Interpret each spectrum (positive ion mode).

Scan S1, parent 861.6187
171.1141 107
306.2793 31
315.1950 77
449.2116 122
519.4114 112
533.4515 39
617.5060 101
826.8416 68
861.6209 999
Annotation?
Unassigned. It comes off at 20.4 min.

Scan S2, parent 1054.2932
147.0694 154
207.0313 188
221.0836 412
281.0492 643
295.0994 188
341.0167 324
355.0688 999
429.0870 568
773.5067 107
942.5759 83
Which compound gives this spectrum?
Unassigned. It comes off at 25.6 min.

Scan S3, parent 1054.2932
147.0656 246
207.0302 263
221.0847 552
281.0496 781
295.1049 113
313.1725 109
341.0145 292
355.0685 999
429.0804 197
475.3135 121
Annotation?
Unknown. It comes off at 26.7 min.

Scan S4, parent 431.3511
105.0695 908 C8H9+
107.0855 811 C8H11+
109.1000 577 C8H13+
121.0999 566
133.1005 481
145.0993 999 C11H13+
147.1165 794 C11H15+
157.1001 457 C12H13+
165.0927 393
201.1629 380 C15H21+
What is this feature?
Composition C28H47O3+; not identified further. Estimated probability 0.97. It comes off at 15.9 min.

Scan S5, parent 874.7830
123.1164 312 C9H15+
155.1437 218 C10H19O+
204.0850 376 C8H14NO5+
217.1953 195 C16H25+
263.2372 284 C18H31O+
265.2506 174 C18H33O+
407.3626 182 C30H47+
575.4984 681 C37H67O4+
577.5162 999 C37H69O4+
601.5159 665 C39H69O4+
What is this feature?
Composition C55H104NO6+; not identified further. Estimated probability 1.00. It comes off at 24.8 min.

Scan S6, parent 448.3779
107.0855 484 C8H11+
108.0888 56
109.1012 104 C8H13+
135.1157 999 C10H15+
137.0592 126 C8H9O2+
153.1218 83
165.0898 143 C10H13O2+
244.1297 70
333.1380 66
370.1425 80
Annotation?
Composition C28H50NO3+; not identified further. Estimated probability 0.94. It comes off at 16.3 min.

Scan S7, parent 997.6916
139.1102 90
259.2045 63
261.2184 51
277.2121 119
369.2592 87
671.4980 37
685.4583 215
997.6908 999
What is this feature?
Not annotated. It comes off at 21.9 min.

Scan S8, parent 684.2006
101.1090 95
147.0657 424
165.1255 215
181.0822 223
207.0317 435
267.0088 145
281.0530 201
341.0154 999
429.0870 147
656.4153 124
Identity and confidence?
No confident match or formula. It comes off at 21.5 min.

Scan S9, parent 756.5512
124.9988 103 C2H6O4P+
148.9835 120
153.0876 61
163.0574 57
166.0597 57
184.0732 999 C5H15NO4P+
197.0070 62
384.3839 70 C24H50NO2+
477.9551 62
532.0231 65
What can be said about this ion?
Fragments are those of a phosphatidylcholine. Mass fits PC 34:3, C42H78NO8P, as [M+H]+. It comes off at 27.0 min.

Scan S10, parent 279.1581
109.1016 269 C8H13+
121.0271 207 C7H5O2+
145.0599 87
149.0217 999 C8H5O3+
201.0403 124
261.1913 89
Identity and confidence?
Ion C16H23O4+, likely [M+H]+ of C16H22O4; structure open. Estimated probability 0.96. It comes off at 19.9 min.
Chance of each structure for C16H22O4 [M+H]+: Dibutyl phthalate, CCCCOC(=O)c1ccccc1C(=O)OCCCC (47%) | Diisobutyl phthalate, CC(C)COC(=O)c1ccccc1C(=O)OCC(C)C (6%) | Butyl isobutyl phthalate, CCCCOC(=O)c1ccccc1C(=O)OCC(C)C (3%) | other (44%)

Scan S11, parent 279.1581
109.1011 180 C8H13+
115.0628 86
121.0274 290 C7H5O2+
121.0994 87
123.0014 56
128.0632 101
149.0231 999 C8H5O3+
163.1105 86 C11H15O+
183.0365 65
201.0456 86
Which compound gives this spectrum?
Ion C16H23O4+, likely [M+H]+ of C16H22O4; structure open. Estimated probability 0.92. It comes off at 22.5 min.
Chance of each structure for C16H22O4 [M+H]+: Dibutyl phthalate, CCCCOC(=O)c1ccccc1C(=O)OCCCC (44%) | Diisobutyl phthalate, CC(C)COC(=O)c1ccccc1C(=O)OCC(C)C (4%) | other (52%)

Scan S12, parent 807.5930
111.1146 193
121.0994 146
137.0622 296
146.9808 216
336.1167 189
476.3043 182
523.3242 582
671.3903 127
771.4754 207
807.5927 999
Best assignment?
Not annotated. It comes off at 22.9 min.

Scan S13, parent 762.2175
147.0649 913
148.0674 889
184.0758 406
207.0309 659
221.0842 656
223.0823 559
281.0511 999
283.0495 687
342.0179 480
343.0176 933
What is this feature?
No confident match or formula. It comes off at 23.5 min.

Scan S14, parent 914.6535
105.0695 97 C8H9+
109.1012 90 C8H13+
121.0994 87
161.1307 91 C12H17+
195.0593 86
262.2520 999 C18H32N+
347.0899 216 C21H15O5+
419.2897 121 C29H39O2+
572.5403 236 C38H70NO2+
590.5481 167 C38H72NO3+
Which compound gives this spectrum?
Composition C50H92NO13+; not identified further. Estimated probability 0.99. It comes off at 18.8 min.

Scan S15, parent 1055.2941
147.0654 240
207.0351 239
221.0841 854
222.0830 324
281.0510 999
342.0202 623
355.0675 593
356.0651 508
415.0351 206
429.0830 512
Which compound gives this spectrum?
Unknown. It comes off at 25.4 min.

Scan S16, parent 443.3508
105.0691 726 C8H9+
107.0858 999 C8H11+
109.0977 526
123.0787 533 C8H11O+
133.1004 802
135.1179 485
137.1310 536 C10H17+
145.1010 618 C11H13+
149.1320 590 C11H17+
161.1303 925
Identity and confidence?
Composition C29H47O3+; not identified further. Estimated probability 0.98. It comes off at 16.1 min.

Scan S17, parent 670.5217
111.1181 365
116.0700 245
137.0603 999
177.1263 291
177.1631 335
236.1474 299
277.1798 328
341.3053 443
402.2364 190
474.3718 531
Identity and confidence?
No annotation. It comes off at 17.2 min.

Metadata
Organism or sample type: Oldenlandia diffusa
Acquired on: 6545 Q-TOF LC/MS
Preparation in this study: 50% ethanol extract; LC-Q-TOF (Agilent 6545), positive ion mode, data-dependent acquisition.
Study design: Herbal medicine extract of Oldenlandia diffusa (BHSSC) was prepared with 50% ethanol and profiled by LC-Q-TOF in positive ion mode. Five replicate data-dependent acquisition runs are provided with no comparison groups.
Sample metadata: material: herbal medicine (traditional Chinese medicine) extract; extract: 50% ethanol
Data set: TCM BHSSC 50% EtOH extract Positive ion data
